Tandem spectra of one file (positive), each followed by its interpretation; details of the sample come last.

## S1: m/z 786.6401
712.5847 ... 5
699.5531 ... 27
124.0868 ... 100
No annotation. It comes off at 11.8 min.

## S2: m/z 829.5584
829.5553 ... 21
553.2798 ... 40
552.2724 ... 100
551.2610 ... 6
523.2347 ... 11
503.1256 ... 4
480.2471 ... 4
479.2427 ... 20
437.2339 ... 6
No annotation. It comes off at 11.1 min.

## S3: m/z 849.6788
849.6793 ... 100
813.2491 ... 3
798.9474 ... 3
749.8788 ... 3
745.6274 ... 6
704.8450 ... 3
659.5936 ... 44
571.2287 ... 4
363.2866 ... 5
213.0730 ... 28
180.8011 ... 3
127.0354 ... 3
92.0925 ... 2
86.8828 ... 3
Unassigned. It comes off at 12.0 min.

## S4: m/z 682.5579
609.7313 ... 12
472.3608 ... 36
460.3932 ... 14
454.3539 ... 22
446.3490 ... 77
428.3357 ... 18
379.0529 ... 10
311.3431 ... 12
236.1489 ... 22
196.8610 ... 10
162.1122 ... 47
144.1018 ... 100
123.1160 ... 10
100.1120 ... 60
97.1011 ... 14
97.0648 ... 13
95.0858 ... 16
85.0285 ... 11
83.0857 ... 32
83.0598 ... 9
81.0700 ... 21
[M+H]+ of DGTS 30:1, C40H75NO7 (rule-based lipid annotation). It comes off at 10.9 min.
Peak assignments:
472.3608 C26H50NO6+
460.3932 C30H52O3+•
454.3539 C26H48NO5+
446.3490 C24H48NO6+
428.3357 C24H46NO5+
236.1489 C10H22NO5+
162.1122 C7H16NO3+
144.1018 C7H14NO2+
123.1160 C9H15+
100.1120 C6H14N+
97.1011 C7H13+
97.0648 C6H9O+
95.0858 C7H11+
85.0285 C4H5O2+
83.0857 C6H11+
81.0700 C6H9+

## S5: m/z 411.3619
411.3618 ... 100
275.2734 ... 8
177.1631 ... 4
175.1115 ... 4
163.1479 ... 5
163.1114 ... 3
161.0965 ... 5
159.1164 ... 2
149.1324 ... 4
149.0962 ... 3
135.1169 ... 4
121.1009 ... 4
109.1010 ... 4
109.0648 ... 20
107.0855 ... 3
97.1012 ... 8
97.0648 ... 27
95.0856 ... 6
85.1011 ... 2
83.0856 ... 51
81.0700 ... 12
The ion is C29H47O+. Estimated probability 1.00. It comes off at 11.1 min.
Peak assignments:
411.3618 precursor
275.2734 C20H35+
177.1631 C13H21+
175.1115 C12H15O+
163.1479 C12H19+
163.1114 C11H15O+
161.0965 C11H13O+
159.1164 C12H15+
149.1324 C11H17+
149.0962 C10H13O+
135.1169 C10H15+
121.1009 C9H13+
109.1010 C8H13+
109.0648 C7H9O+
107.0855 C8H11+
97.1012 C7H13+
97.0648 C6H9O+
95.0856 C7H11+
85.1011 C6H13+
83.0856 C6H11+
81.0700 C6H9+

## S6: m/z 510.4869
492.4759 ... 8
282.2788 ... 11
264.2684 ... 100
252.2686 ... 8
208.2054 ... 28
Fragments are those of a ceramide. Mass fits Cer 18:1;O2/14:0, C32H63NO3, as [M+H]+. It comes off at 10.7 min.
Peak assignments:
492.4759 C32H62NO2+ loss of H2O
282.2788 C18H36NO+
264.2684 C18H34N+
252.2686 C17H34N+
208.2054 C14H26N+

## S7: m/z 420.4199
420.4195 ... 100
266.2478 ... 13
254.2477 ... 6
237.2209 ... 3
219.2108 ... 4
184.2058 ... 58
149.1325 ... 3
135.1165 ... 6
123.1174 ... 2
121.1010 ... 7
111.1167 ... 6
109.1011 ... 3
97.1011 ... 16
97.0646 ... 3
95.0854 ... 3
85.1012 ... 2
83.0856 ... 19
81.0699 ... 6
The ion is C28H54NO+. Estimated probability 0.98. It comes off at 10.8 min.
Peak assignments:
420.4195 precursor
266.2478 C17H32NO+
254.2477 C16H32NO+
237.2209 C16H29O+
219.2108 C16H27+
184.2058 C12H26N+
149.1325 C11H17+
135.1165 C10H15+
123.1174 C9H15+
121.1010 C9H13+
111.1167 C8H15+
109.1011 C8H13+
97.1011 C7H13+
97.0646 C6H9O+
95.0854 C7H11+
85.1012 C6H13+
83.0856 C6H11+
81.0699 C6H9+

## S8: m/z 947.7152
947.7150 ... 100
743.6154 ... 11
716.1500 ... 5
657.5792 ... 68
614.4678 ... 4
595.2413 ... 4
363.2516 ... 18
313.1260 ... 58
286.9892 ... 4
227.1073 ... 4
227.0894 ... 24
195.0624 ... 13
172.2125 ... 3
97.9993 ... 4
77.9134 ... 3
No annotation. It comes off at 12.6 min.

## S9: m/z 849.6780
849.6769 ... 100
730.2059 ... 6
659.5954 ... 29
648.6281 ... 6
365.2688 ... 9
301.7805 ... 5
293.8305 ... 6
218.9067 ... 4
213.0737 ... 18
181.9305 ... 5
No confident match or formula. It comes off at 12.0 min.

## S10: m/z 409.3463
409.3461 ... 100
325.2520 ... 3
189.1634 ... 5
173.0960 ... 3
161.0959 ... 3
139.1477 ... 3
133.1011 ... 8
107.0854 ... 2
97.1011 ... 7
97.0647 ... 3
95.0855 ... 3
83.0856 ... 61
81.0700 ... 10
The ion is C29H45O+. Estimated probability 0.96. It comes off at 10.8 min.
Peak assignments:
409.3461 precursor
325.2520 C23H33O+ loss of C6H12
189.1634 C14H21+
173.0960 C12H13O+
161.0959 C11H13O+
139.1477 C10H19+
133.1011 C10H13+
107.0854 C8H11+
97.1011 C7H13+
97.0647 C6H9O+
95.0855 C7H11+
83.0856 C6H11+
81.0700 C6H9+

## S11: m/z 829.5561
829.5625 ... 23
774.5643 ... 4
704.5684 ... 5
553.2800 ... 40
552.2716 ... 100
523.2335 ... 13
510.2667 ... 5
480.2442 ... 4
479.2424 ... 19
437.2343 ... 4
Unknown. It comes off at 11.1 min.

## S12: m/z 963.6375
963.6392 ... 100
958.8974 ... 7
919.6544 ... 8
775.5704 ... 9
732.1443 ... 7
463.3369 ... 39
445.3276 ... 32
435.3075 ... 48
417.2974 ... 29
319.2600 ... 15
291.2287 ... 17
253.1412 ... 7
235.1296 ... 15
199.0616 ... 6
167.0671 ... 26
No confident match or formula. It comes off at 12.0 min.

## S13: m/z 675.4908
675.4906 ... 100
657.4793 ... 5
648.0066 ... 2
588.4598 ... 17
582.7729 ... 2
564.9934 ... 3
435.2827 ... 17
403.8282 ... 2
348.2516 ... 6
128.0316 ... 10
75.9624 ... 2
Likely formula C37H68N2O7 ([M+Na]+, ion C37H68N2NaO7+). Estimated probability 0.97. It comes off at 10.4 min.
Peak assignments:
675.4906 precursor
657.4793 C37H66N2NaO6+ loss of H2O
435.2827 C22H40N2NaO5+
128.0316 C3H7NNaO3+
Ranked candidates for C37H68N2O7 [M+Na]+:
0.48 CC(C)CCCCCCCC=CCCC(=O)OC(CCCCCCCCCCCC(C)C)CC(=O)NCC(=O)NC(CO)C(=O)O
0.12 CCCCCC=CCCCCCCCC(=O)OC(CCCCCCCC)CCCCCCCC(=O)NCC(=O)NC(CO)C(=O)O
0.40 not listed

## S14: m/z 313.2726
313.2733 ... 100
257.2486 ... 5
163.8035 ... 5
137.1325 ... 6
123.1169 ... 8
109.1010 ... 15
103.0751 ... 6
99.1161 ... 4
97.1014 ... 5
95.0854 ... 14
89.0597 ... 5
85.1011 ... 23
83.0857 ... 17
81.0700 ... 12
The ion is C19H37O3+. Likely class: Glycerolipids. Estimated probability 1.00. It comes off at 10.5 min.
Peak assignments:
313.2733 precursor
257.2486 C16H33O2+ loss of C3H4O
137.1325 C10H17+
123.1169 C9H15+
109.1010 C8H13+
103.0751 C5H11O2+
99.1161 C7H15+
97.1014 C7H13+
95.0854 C7H11+
85.1011 C6H13+
83.0857 C6H11+
81.0700 C6H9+

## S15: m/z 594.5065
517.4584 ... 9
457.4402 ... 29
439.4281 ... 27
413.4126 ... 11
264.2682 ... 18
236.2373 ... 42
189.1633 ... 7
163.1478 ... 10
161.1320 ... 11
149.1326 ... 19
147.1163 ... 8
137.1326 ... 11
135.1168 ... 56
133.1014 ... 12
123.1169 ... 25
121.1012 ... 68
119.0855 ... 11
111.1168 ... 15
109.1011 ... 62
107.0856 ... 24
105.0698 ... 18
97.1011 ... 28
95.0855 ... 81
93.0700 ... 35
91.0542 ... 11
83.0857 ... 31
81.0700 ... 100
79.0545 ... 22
The ion is C36H68NO5+. Estimated probability 0.93. It comes off at 11.0 min.
Peak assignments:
457.4402 C32H57O+
413.4126 C30H53+
264.2682 C18H34N+
236.2373 C16H30N+
189.1633 C14H21+
163.1478 C12H19+
161.1320 C12H17+
149.1326 C11H17+
147.1163 C11H15+
137.1326 C10H17+
135.1168 C10H15+
133.1014 C10H13+
123.1169 C9H15+
121.1012 C9H13+
119.0855 C9H11+
111.1168 C8H15+
109.1011 C8H13+
107.0856 C8H11+
105.0698 C8H9+
97.1011 C7H13+
95.0855 C7H11+
93.0700 C7H9+
91.0542 C7H7+
83.0857 C6H11+
81.0700 C6H9+
79.0545 C6H7+

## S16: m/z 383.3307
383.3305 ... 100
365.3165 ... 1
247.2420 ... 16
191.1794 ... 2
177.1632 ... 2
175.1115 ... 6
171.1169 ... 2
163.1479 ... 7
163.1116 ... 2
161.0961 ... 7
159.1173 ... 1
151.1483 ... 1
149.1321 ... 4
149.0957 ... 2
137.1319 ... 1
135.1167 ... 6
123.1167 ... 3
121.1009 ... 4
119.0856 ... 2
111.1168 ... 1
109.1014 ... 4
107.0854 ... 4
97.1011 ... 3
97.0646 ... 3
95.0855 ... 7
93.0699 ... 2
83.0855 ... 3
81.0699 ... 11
Likely formula C27H42O ([M+H]+, ion C27H43O+). Estimated probability 0.81. It comes off at 10.4 min.
Peak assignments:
383.3305 precursor
247.2420 C18H31+
191.1794 C14H23+
177.1632 C13H21+
175.1115 C12H15O+
171.1169 C13H15+
163.1479 C12H19+
163.1116 C11H15O+
161.0961 C11H13O+
159.1173 C12H15+
151.1483 C11H19+
149.1321 C11H17+
149.0957 C10H13O+
137.1319 C10H17+
135.1167 C10H15+
123.1167 C9H15+
121.1009 C9H13+
119.0856 C9H11+
111.1168 C8H15+
109.1014 C8H13+
107.0854 C8H11+
97.1011 C7H13+
97.0646 C6H9O+
95.0855 C7H11+
93.0699 C7H9+
83.0855 C6H11+
81.0699 C6H9+
Ranked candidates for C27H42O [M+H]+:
0.20 3,5-cholestadien-7-one, CC(C)CCCC(C)C1CCC2C3C(=O)C=C4C=CCCC4(C)C3CCC12C
0.18 CC(C)CCCC(C)C1CCC2C3=CC=C4CC(=O)CCC4(C)C3CCC21C
0.62 not listed

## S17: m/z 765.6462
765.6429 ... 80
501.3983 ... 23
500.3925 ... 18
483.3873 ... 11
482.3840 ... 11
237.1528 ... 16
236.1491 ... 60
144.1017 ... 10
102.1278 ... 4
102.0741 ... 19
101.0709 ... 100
Not annotated. It comes off at 11.8 min.

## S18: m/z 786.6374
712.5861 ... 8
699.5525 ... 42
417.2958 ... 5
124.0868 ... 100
Unknown. It comes off at 11.8 min.

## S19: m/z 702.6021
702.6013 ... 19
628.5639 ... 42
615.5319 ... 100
No annotation. It comes off at 10.6 min.

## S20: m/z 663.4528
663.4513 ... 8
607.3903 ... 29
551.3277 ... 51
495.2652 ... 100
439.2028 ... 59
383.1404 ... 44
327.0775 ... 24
Putatively Tris(2,4-di-tert-butylphenyl)phosphate (C42H63O4P, [M+H]+): CC(C)(C)c1ccc(OP(=O)(Oc2ccc(C(C)(C)C)cc2C(C)(C)C)Oc2ccc(C(C)(C)C)cc2C(C)(C)C)c(C(C)(C)C)c1. It comes off at 11.9 min.
Peak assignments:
663.4513 precursor
607.3903 C38H56O4P+ loss of C4H8
551.3277 C34H48O4P+
495.2652 C30H40O4P+
439.2028 C26H32O4P+
383.1404 C22H24O4P+

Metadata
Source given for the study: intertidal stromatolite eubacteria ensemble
Acquired on: Q Exactive
Preparation in this study: Dried or wet substrate cores extracted with 100% methanol; reverse-phase C18 LC-MS/MS on Q Exactive, positive ESI.
Study design: Stromatolite substrate cores from an intertidal barrage pool were sampled in triplicate at flagged sites over two days, with a few samples from a second site. The study profiles metabolites by depth in the core and by pool region, paired with water DOM samples.
Core depth: top
Material: stromatolite substrate core
Method: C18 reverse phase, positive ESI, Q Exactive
Extract: methanol (100%)
Project: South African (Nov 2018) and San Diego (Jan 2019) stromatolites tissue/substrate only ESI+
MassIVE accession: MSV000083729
